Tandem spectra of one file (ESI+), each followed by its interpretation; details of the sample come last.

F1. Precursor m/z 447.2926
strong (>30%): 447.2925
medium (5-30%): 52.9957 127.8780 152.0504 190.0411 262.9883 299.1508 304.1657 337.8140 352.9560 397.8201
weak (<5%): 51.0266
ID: No annotation. Observed at 1714 s.

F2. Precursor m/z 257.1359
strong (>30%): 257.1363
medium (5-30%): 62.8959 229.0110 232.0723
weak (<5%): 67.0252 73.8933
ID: No annotation. Observed at 1716 s.

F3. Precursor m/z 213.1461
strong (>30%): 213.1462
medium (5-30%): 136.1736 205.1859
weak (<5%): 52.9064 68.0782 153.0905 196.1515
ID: Unknown. Observed at 1723 s.

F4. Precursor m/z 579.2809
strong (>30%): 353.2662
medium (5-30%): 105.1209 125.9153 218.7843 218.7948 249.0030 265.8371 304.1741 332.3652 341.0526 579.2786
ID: No confident match or formula. Observed at 1732 s.

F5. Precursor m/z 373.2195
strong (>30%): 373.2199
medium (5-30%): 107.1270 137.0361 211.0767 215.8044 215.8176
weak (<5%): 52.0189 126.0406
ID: Not annotated. Observed at 1736 s.

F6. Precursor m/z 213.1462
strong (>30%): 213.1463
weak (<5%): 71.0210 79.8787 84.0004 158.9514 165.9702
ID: Unassigned. Observed at 1743 s.

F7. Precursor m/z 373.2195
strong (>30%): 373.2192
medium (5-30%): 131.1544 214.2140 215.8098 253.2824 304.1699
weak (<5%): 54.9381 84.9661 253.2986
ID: No annotation. Observed at 1757 s.

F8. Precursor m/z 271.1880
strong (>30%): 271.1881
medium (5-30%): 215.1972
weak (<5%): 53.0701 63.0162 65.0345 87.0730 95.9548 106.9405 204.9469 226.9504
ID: No annotation. Observed at 1764 s.

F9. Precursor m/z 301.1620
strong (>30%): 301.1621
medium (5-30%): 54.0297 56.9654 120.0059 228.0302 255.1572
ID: No confident match or formula. Observed at 1776 s.

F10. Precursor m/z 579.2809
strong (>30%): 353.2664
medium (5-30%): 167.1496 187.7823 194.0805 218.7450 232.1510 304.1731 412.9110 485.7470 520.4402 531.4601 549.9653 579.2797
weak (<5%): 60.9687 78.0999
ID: No confident match or formula. Observed at 1793 s.

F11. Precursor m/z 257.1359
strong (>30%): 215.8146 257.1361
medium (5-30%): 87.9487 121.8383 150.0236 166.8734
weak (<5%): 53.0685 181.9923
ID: No annotation. Observed at 1801 s.

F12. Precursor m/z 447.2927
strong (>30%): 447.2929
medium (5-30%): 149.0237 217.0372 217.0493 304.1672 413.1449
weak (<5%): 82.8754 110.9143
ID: Unassigned. Observed at 1801 s.

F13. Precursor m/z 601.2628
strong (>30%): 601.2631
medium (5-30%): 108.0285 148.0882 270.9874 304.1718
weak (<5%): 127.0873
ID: Not annotated. Observed at 1821 s.

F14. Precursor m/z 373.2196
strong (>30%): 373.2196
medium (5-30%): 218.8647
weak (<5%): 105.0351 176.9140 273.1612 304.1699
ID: No annotation. Observed at 1821 s.

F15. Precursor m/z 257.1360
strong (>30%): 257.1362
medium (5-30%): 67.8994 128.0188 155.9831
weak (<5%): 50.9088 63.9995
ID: Unassigned. Observed at 1822 s.

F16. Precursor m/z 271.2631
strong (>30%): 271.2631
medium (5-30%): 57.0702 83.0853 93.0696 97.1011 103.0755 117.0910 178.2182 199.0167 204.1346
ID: C17H35O2+; most likely C17H34O2 as [M+H]+. No structure assigned. Class: Fatty Acyls. Observed at 1825 s.
Peak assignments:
  271.2631 precursor
  117.0910 C6H13O2+
  103.0755 C5H11O2+
  97.1011 C7H13+
  93.0696 C7H9+
  83.0853 C6H11+
  57.0702 C4H9+

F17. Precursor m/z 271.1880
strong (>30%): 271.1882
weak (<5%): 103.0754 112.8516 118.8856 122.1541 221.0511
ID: Unassigned. Observed at 1827 s.

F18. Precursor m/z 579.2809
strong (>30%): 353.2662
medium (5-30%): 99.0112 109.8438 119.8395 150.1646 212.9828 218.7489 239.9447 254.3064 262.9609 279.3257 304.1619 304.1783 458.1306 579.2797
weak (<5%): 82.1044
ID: Unassigned. Observed at 1836 s.

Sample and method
Listed for the study as a whole: Synechococcus, environmental samples
Acquired on: Q Exactive HF
Preparation in this study: Extracts analysed by reversed-phase LC-MS/MS on a Q Exactive HF in positive mode; triplicate injections.
Method: positive mode LC-MS/MS, Q Exactive HF
Dataset: DOM Interlab-LCMS 2021 - Lab24
